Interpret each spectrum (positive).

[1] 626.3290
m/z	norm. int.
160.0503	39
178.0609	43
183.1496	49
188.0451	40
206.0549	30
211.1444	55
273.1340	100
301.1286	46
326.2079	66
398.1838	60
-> Ion C31H44N7O7+, likely [M+H]+ of C31H43N7O7; structure open. tR 189 s.
Peaks:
160.0503: C8H6N3O+
178.0609: C8H8N3O2+
183.1496: C10H19N2O+
188.0451: C9H6N3O2+
206.0549: C9H8N3O3+
211.1444: C11H19N2O2+
398.1838: C20H24N5O4+

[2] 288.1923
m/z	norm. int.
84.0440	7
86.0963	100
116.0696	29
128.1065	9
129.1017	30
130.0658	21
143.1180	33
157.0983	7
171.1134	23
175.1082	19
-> Ion C13H26N3O4+, likely [M+H]+ of C13H25N3O4; structure open. tR 122 s.
Possible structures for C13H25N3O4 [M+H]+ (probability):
Gly-Val-Leu, CC(C)CC(NC(=O)C(NC(=O)CN)C(C)C)C(=O)O: 0.10
Gly-Leu-Val, CC(C)CC(NC(=O)CN)C(=O)NC(C(=O)O)C(C)C: 0.08
Leu-Gly-Val, CC(C)CC(N)C(=O)NCC(=O)NC(C(=O)O)C(C)C: 0.07
Gly-Ile-Val, CCC(C)C(NC(=O)CN)C(=O)NC(C(=O)O)C(C)C: 0.06
Gly-Val-Ile, CCC(C)C(NC(=O)C(NC(=O)CN)C(C)C)C(=O)O: 0.05
other: 0.64
Peaks:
84.0440: C4H6NO+
86.0963: C5H12N+
116.0696: C5H10NO2+ (C8H16N2O2 lost)
128.1065: C7H14NO+ (C6H12N2O3 lost)
129.1017: C6H13N2O+ (C7H13NO3 lost)
130.0658: C9H8N+ (C4H18N2O4 lost)
143.1180: C7H15N2O+ (C6H11NO3 lost)
171.1134: C8H15N2O2+ (C5H11NO2 lost)
175.1082: C7H15N2O3+ (C6H11NO lost)

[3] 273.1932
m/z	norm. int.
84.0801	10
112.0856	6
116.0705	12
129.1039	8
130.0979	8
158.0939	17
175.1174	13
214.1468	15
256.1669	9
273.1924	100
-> Ion C12H25N4O3+, likely [M+H]+ of C12H24N4O3; structure open. Likely class: Carboxylic acids and derivatives. tR 122 s.
Possible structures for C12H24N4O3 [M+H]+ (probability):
Arg-C6:0, CCCCCC(=O)NC(CCCNC(=N)N)C(=O)O (in silico): 0.08
CC(C)CCC(=O)NC(CCCNC(=N)N)C(=O)O (in silico): 0.04
other: 0.88
Peaks:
84.0801: C5H10N+ (C7H15N3O3 lost)
112.0856: C5H10N3+ (C7H15NO3 lost)
116.0705: C5H10NO2+ (C7H15N3O lost)
130.0979: C5H12N3O+ (C7H13NO2 lost)
175.1174: C6H15N4O2+ (C6H10O lost)
256.1669: C12H22N3O3+ (NH3 lost)
273.1924: C12H25N4O3+ (precursor)

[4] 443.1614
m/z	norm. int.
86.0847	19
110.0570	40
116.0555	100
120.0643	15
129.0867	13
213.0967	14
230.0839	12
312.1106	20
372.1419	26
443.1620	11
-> Unassigned. tR 144 s.

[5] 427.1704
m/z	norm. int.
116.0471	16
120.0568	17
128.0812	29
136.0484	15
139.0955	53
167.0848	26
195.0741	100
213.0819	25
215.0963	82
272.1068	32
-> No annotation. tR 147 s.

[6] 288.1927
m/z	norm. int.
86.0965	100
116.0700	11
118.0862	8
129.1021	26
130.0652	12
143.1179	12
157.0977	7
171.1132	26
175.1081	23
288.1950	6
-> Ion C13H26N3O4+, likely [M+H]+ of C13H25N3O4; structure open. tR 123 s.
Possible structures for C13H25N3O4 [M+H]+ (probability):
Gly-Val-Leu, CC(C)CC(NC(=O)C(NC(=O)CN)C(C)C)C(=O)O: 0.10
Gly-Leu-Val, CC(C)CC(NC(=O)CN)C(=O)NC(C(=O)O)C(C)C: 0.08
Leu-Gly-Val, CC(C)CC(N)C(=O)NCC(=O)NC(C(=O)O)C(C)C: 0.07
Gly-Ile-Val, CCC(C)C(NC(=O)CN)C(=O)NC(C(=O)O)C(C)C: 0.06
Gly-Val-Ile, CCC(C)C(NC(=O)C(NC(=O)CN)C(C)C)C(=O)O: 0.05
other: 0.64
Peaks:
86.0965: C5H12N+
116.0700: C5H10NO2+ (C8H16N2O2 lost)
118.0862: C5H12NO2+ (C8H14N2O2 lost)
129.1021: C6H13N2O+ (C7H13NO3 lost)
130.0652: C9H8N+ (C4H18N2O4 lost)
143.1179: C7H15N2O+ (C6H11NO3 lost)
157.0977: C7H13N2O2+ (C6H13NO2 lost)
171.1132: C8H15N2O2+ (C5H11NO2 lost)
175.1081: C7H15N2O3+ (C6H11NO lost)

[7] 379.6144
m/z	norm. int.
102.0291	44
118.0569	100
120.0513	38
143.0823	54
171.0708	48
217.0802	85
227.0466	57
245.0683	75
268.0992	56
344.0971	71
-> Unassigned. tR 160 s.

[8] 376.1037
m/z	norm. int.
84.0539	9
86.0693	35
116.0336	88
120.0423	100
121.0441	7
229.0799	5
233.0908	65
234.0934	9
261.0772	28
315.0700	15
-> No annotation. tR 151 s.

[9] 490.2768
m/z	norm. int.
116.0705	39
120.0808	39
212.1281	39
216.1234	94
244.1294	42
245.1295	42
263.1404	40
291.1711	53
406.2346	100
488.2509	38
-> Ion C22H40N3O9+, likely [M+H]+ of C22H39N3O9; structure open. Likely class: Carboxylic acids and derivatives. tR 132 s.
Peaks:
116.0705: C5H10NO2+
120.0808: C8H10N+
212.1281: C11H18NO3+
216.1234: C10H18NO4+
244.1294: C10H18N3O4+
245.1295: C14H17N2O2+
263.1404: C14H19N2O3+
406.2346: C21H32N3O5+ (CH8O4 lost)

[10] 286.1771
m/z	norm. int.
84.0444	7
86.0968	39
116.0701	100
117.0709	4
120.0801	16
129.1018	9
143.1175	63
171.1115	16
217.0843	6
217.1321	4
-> The ion is C13H24N3O4+. Likely class: Carboxylic acids and derivatives. May be an in-source fragment. tR 120 s.
Peaks:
84.0444: C4H6NO+
86.0968: C5H12N+
116.0701: C5H10NO2+ (C8H14N2O2 lost)
120.0801: C8H10N+ (C5H14N2O4 lost)
129.1018: C6H13N2O+ (C7H11NO3 lost)
143.1175: C7H15N2O+ (C6H9NO3 lost)
171.1115: C8H15N2O2+ (C5H9NO2 lost)

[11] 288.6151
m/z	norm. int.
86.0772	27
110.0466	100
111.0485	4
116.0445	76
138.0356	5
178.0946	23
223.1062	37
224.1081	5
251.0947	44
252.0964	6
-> No confident match or formula. tR 147 s.

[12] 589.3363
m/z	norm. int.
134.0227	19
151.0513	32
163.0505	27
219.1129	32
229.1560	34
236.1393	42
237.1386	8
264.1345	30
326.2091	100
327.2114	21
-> Ion C29H45N6O7+, likely [M+H]+ of C29H44N6O7; structure open. tR 182 s.
Peaks:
134.0227: C7H4NO2+
163.0505: C8H7N2O2+
219.1129: C12H15N2O2+
229.1560: C11H21N2O3+
236.1393: C12H18N3O2+
237.1386: C16H17N2+
264.1345: C13H18N3O3+

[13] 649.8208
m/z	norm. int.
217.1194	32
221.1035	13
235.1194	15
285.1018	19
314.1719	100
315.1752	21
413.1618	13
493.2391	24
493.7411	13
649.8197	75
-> Unknown. tR 132 s.

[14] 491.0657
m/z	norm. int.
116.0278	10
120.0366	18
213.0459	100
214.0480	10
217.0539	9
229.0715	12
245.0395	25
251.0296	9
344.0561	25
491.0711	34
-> No confident match or formula. tR 153 s.

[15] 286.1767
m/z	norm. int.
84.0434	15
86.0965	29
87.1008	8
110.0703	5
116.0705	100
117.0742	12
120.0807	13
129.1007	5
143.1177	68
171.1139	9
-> Ion C13H24N3O4+, likely [M+H]+ of C13H23N3O4; structure open. Likely class: Carboxylic acids and derivatives. tR 108 s.
Possible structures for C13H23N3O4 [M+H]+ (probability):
Gly-Leu-Pro, CC(C)CC(NC(=O)CN)C(=O)N1CCCC1C(=O)O: 0.26
Gly-Ile-Pro, CCC(C)C(NC(=O)CN)C(=O)N1CCCC1C(=O)O: 0.11
CC(C)CC(N)C(=O)NCC(=O)N1CCCC1C(=O)O: 0.05
other: 0.58
Peaks:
84.0434: C4H6NO+
86.0965: C5H12N+
110.0703: C5H8N3+ (C8H16O4 lost)
116.0705: C5H10NO2+ (C8H14N2O2 lost)
120.0807: C8H10N+ (C5H14N2O4 lost)
143.1177: C7H15N2O+ (C6H9NO3 lost)
171.1139: C8H15N2O2+ (C5H9NO2 lost)

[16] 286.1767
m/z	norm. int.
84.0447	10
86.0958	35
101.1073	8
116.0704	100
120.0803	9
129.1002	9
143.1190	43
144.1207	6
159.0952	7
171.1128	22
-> Ion C13H24N3O4+, likely [M+H]+ of C13H23N3O4; structure open. Likely class: Carboxylic acids and derivatives. tR 107 s.
Possible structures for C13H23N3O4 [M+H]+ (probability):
Gly-Leu-Pro, CC(C)CC(NC(=O)CN)C(=O)N1CCCC1C(=O)O: 0.26
Gly-Ile-Pro, CCC(C)C(NC(=O)CN)C(=O)N1CCCC1C(=O)O: 0.11
CC(C)CC(N)C(=O)NCC(=O)N1CCCC1C(=O)O: 0.05
other: 0.58
Peaks:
84.0447: C4H6NO+
86.0958: C5H12N+
101.1073: C5H13N2+ (C8H11NO4 lost)
116.0704: C5H10NO2+ (C8H14N2O2 lost)
120.0803: C8H10N+ (C5H14N2O4 lost)
143.1190: C7H15N2O+ (C6H9NO3 lost)
171.1128: C8H15N2O2+ (C5H9NO2 lost)

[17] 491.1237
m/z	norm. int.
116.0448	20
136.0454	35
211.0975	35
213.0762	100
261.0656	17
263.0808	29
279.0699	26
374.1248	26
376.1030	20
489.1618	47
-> Unknown. tR 148 s.

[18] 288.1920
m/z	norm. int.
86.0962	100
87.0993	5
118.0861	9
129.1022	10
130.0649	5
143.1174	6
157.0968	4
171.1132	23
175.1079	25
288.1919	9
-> Ion C13H26N3O4+, likely [M+H]+ of C13H25N3O4; structure open. tR 123 s.
Possible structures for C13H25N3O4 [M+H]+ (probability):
Gly-Val-Leu, CC(C)CC(NC(=O)C(NC(=O)CN)C(C)C)C(=O)O: 0.10
Gly-Leu-Val, CC(C)CC(NC(=O)CN)C(=O)NC(C(=O)O)C(C)C: 0.08
Leu-Gly-Val, CC(C)CC(N)C(=O)NCC(=O)NC(C(=O)O)C(C)C: 0.07
Gly-Ile-Val, CCC(C)C(NC(=O)CN)C(=O)NC(C(=O)O)C(C)C: 0.06
Gly-Val-Ile, CCC(C)C(NC(=O)C(NC(=O)CN)C(C)C)C(=O)O: 0.05
other: 0.64
Peaks:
86.0962: C5H12N+
118.0861: C5H12NO2+ (C8H14N2O2 lost)
129.1022: C6H13N2O+ (C7H13NO3 lost)
130.0649: C9H8N+ (C4H18N2O4 lost)
143.1174: C7H15N2O+ (C6H11NO3 lost)
171.1132: C8H15N2O2+ (C5H11NO2 lost)
175.1079: C7H15N2O3+ (C6H11NO lost)
288.1919: C13H26N3O4+ (precursor)

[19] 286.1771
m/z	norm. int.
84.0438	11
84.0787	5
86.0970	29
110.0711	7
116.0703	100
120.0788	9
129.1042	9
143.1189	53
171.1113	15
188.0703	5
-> Ion C13H24N3O4+, likely [M+H]+ of C13H23N3O4; structure open. Likely class: Carboxylic acids and derivatives. tR 106 s.
Possible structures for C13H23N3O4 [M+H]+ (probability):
Gly-Leu-Pro, CC(C)CC(NC(=O)CN)C(=O)N1CCCC1C(=O)O: 0.26
Gly-Ile-Pro, CCC(C)C(NC(=O)CN)C(=O)N1CCCC1C(=O)O: 0.11
CC(C)CC(N)C(=O)NCC(=O)N1CCCC1C(=O)O: 0.05
other: 0.58
Peaks:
84.0438: C4H6NO+
86.0970: C5H12N+
110.0711: C5H8N3+ (C8H16O4 lost)
116.0703: C5H10NO2+ (C8H14N2O2 lost)
143.1189: C7H15N2O+ (C6H9NO3 lost)

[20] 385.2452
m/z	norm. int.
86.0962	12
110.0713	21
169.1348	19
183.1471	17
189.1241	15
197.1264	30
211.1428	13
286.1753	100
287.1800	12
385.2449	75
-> Ion C18H33N4O5+, likely [M+H]+ of C18H32N4O5; structure open. Likely class: Polypeptides. tR 121 s.
Possible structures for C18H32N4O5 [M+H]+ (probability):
CC(C)CC(NC(=O)C1CCCN1C(=O)C(N)C(C)C)C(=O)NCC(=O)O (in silico): 0.15
CCC(C)C(NC(=O)C1CCCN1C(=O)C(N)C(C)C)C(=O)NCC(=O)O (in silico): 0.04
other: 0.81
Peaks:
86.0962: C5H12N+
110.0713: C5H8N3+
189.1241: C8H17N2O3+ (C10H16N2O2 lost)
211.1428: C11H19N2O2+ (C7H14N2O3 lost)
286.1753: C13H24N3O4+ (C5H9NO lost)
385.2449: C18H33N4O5+ (precursor)

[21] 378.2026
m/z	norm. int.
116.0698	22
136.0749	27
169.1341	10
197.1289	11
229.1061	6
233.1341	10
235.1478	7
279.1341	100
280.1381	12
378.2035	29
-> Ion C19H28N3O5+, likely [M+H]+ of C19H27N3O5; structure open. Likely class: Carboxylic acids and derivatives. tR 111 s.
Possible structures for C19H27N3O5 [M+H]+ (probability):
Val-Tyr-Pro, CC(C)C(N)C(=O)NC(Cc1ccc(O)cc1)C(=O)N1CCCC1C(=O)O: 0.12
Val-Pro-Tyr, CC(C)C(N)C(=O)N1CCCC1C(=O)NC(Cc1ccc(O)cc1)C(=O)O: 0.07
other: 0.81
Peaks:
116.0698: C5H10NO2+
136.0749: C8H10NO+
169.1341: C9H17N2O+
197.1289: C10H17N2O2+ (C9H11NO3 lost)
229.1061: C11H17O5+ (C8H11N3 lost)
235.1478: C18H19+ (CH9N3O5 lost)
279.1341: C14H19N2O4+ (C5H9NO lost)
378.2035: C19H28N3O5+ (precursor)

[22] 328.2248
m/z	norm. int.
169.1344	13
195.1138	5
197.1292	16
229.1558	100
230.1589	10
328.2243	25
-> Ion C16H30N3O4+, likely [M+H]+ of C16H29N3O4; structure open. Likely class: Carboxylic acids and derivatives. tR 138 s.
Possible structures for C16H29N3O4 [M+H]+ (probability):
Diprotin B, CC(C)CC(NC(=O)C1CCCN1C(=O)C(N)C(C)C)C(=O)O: 0.50
CCC(C)C(NC(=O)C1CCCN1C(=O)C(N)C(C)C)C(=O)O: 0.31
other: 0.19
Peaks:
169.1344: C9H17N2O+ (C7H13NO3 lost)
195.1138: C10H15N2O2+ (C6H15NO2 lost)
197.1292: C10H17N2O2+ (C6H13NO2 lost)
229.1558: C11H21N2O3+ (C5H9NO lost)
328.2243: C16H30N3O4+ (precursor)

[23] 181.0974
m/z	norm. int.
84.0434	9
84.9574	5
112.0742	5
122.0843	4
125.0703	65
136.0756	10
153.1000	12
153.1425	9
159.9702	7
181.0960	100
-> The ion is C9H13N2O2+. May be an in-source fragment. tR 114 s.
Peaks:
84.0434: C4H6NO+ (C5H7NO lost)
125.0703: C6H9N2O+ (C3H4O lost)
136.0756: C8H10NO+ (CH3NO lost)
181.0960: C9H13N2O2+ (precursor)

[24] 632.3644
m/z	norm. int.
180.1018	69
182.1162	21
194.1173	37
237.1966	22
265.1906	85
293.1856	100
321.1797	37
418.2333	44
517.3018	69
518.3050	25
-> Ion C32H50N5O8+, likely [M+H]+ of C32H49N5O8; structure open. tR 189 s.
Peaks:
180.1018: C10H14NO2+
194.1173: C11H16NO2+
237.1966: C14H25N2O+
265.1906: C15H25N2O2+
293.1856: C16H25N2O3+
321.1797: C17H25N2O4+
418.2333: C22H32N3O5+
517.3018: C27H41N4O6+ (C5H9NO2 lost)

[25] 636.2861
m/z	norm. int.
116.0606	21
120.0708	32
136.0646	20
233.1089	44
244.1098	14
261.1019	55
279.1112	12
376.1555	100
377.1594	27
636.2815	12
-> No annotation. tR 161 s.

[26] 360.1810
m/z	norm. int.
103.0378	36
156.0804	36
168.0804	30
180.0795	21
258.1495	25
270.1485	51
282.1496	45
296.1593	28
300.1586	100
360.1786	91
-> Ion C20H26NO5+, likely [M+H]+ of C20H25NO5; structure open. tR 191 s.
Peaks:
103.0378: C4H7O3+
156.0804: C11H10N+
168.0804: C12H10N+ (C8H16O5 lost)
180.0795: C13H10N+ (C7H16O5 lost)
258.1495: C16H20NO2+ (C4H6O3 lost)
270.1485: C17H20NO2+ (C3H6O3 lost)
282.1496: C18H20NO2+ (C2H6O3 lost)
296.1593: C16H24O5+•
300.1586: C18H22NO3+ (C2H4O2 lost)
360.1786: C20H26NO5+ (precursor)

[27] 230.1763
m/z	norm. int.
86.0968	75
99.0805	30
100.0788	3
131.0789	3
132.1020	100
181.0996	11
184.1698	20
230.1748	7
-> Ion C12H24NO3+, likely [M+H]+ of C12H23NO3; structure open. Likely class: Carboxylic acids and derivatives. tR 192 s.
Peaks:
86.0968: C5H12N+ (C7H12O3 lost)
99.0805: C6H11O+ (C6H13NO2 lost)
132.1020: C6H14NO2+ (C6H10O lost)
184.1698: C11H22NO+ (CH2O2 lost)
230.1748: C12H24NO3+ (precursor)

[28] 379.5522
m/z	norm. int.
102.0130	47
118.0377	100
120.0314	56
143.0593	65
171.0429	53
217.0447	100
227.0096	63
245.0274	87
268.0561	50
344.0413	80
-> No annotation. tR 159 s.

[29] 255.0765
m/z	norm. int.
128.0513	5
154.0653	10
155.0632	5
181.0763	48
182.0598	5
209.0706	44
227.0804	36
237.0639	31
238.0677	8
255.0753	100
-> Ion C14H11N2O3+, likely [M+H]+ of C14H10N2O3; structure open. tR 190 s.
Possible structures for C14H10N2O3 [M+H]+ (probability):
9H-Pyrido(3,4-b)indole-3-carboxylic acid, 1-acetyl-, CC(=O)c1nc(C(=O)O)cc2c1[nH]c1ccccc12: 0.15
O=C(O)c1cc2c([nH]c3ccccc32)c(C=CO)n1 (in silico): 0.10
other: 0.75
Peaks:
154.0653: C11H8N+ (C3H3NO3 lost)
181.0763: C12H9N2+ (C2H2O3 lost)
182.0598: C12H8NO+ (C2H3NO2 lost)
209.0706: C13H9N2O+ (CH2O2 lost)
227.0804: C13H11N2O2+ (CO lost)
237.0639: C14H9N2O2+ (H2O lost)
255.0753: C14H11N2O3+ (precursor)

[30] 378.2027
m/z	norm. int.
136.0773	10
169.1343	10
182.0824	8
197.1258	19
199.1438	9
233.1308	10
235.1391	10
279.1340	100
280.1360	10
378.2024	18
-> Ion C19H28N3O5+, likely [M+H]+ of C19H27N3O5; structure open. tR 112 s.
Possible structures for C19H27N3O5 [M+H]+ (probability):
Val-Pro-Tyr, CC(C)C(N)C(=O)N1CCCC1C(=O)NC(Cc1ccc(O)cc1)C(=O)O: 0.51
other: 0.49
Peaks:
169.1343: C9H17N2O+
182.0824: C9H12NO3+ (C10H16N2O2 lost)
199.1438: C10H19N2O2+ (C9H9NO3 lost)
233.1308: C18H17+ (CH11N3O5 lost)
279.1340: C14H19N2O4+ (C5H9NO lost)

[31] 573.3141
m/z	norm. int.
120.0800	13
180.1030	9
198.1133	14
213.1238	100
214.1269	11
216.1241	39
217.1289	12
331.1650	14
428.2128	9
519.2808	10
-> Ion C26H45N4O10+, likely [M+H]+ of C26H44N4O10; structure open. Likely class: Carboxylic acids and derivatives. tR 121 s.
Peaks:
120.0800: C8H10N+
180.1030: C10H14NO2+
198.1133: C10H16NO3+
213.1238: C10H17N2O3+
216.1241: C10H18NO4+
519.2808: C26H39N4O7+ (3 H2O lost)

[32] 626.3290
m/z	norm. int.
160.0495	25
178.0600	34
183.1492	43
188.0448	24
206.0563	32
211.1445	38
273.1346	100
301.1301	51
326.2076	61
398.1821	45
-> Ion C31H44N7O7+, likely [M+H]+ of C31H43N7O7; structure open. Likely class: Carboxylic acids and derivatives. tR 190 s.
Peaks:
160.0495: C8H6N3O+
178.0600: C8H8N3O2+
183.1492: C10H19N2O+
188.0448: C9H6N3O2+
206.0563: C9H8N3O3+
211.1445: C11H19N2O2+
398.1821: C20H24N5O4+

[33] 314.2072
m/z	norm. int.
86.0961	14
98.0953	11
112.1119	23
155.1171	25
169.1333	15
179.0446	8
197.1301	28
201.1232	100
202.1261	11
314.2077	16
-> The ion is C15H28N3O4+. Likely class: Carboxylic acids and derivatives. tR 136 s.
Peaks:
86.0961: C5H12N+
98.0953: C6H12N+
112.1119: C7H14N+
155.1171: C8H15N2O+ (C7H13NO3 lost)
169.1333: C9H17N2O+ (C6H11NO3 lost)
201.1232: C9H17N2O3+ (C6H11NO lost)
314.2077: C15H28N3O4+ (precursor)

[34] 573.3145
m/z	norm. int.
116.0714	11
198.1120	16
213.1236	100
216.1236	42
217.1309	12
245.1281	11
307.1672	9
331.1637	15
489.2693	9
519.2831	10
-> Ion C26H45N4O10+, likely [M+H]+ of C26H44N4O10; structure open. tR 120 s.
Peaks:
116.0714: C5H10NO2+
198.1120: C10H16NO3+
213.1236: C10H17N2O3+
216.1236: C10H18NO4+
245.1281: C14H17N2O2+
331.1637: C15H25NO7+•
519.2831: C26H39N4O7+ (3 H2O lost)

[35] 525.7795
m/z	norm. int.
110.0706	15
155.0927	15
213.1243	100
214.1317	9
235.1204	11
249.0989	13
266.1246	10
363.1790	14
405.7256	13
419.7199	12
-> No confident match or formula. tR 106 s.

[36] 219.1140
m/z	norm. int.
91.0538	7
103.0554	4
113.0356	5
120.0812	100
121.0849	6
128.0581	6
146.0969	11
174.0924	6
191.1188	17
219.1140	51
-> Ion C12H15N2O2+, likely [M+H]+ of C12H14N2O2; structure open. Likely class: Carboxylic acids and derivatives. tR 138 s.
Possible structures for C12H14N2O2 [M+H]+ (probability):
Cyclo(L-Phe-Ala), CC1NC(=O)C(Cc2ccccc2)NC1=O: 0.45
other: 0.55
Peaks:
91.0538: C7H7+ (C5H8N2O2 lost)
103.0554: C8H7+ (C4H8N2O2 lost)
113.0356: C4H5N2O2+ (C8H10 lost)
120.0812: C8H10N+ (C4H5NO2 lost)
146.0969: C10H12N+ (C2H3NO2 lost)
174.0924: C11H12NO+ (CH3NO lost)
191.1188: C11H15N2O+ (CO lost)
219.1140: C12H15N2O2+ (precursor)

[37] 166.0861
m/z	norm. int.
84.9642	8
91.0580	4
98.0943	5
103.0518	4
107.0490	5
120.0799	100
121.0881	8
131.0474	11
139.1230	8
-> The ion is C9H12NO2+. Likely class: Carboxylic acids and derivatives. May be an in-source fragment. tR 172 s.
Peaks:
107.0490: C7H7O+ (C2H5NO lost)
120.0799: C8H10N+ (CH2O2 lost)

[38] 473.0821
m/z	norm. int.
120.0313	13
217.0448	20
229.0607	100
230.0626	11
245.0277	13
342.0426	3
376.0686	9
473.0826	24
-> No confident match or formula. tR 159 s.

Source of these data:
Study organism: Homo sapiens
Acquired on: maXis
Sample: medium: tryptic soy broth; setting: anaerobic; extract: SPE, 100% methanol elution; method: C18 reverse phase, positive ESI, maXis Impact HD; strain: Bacteroides stercoris CC31F; material: culture supernatant
Dataset: HMP cultures full set
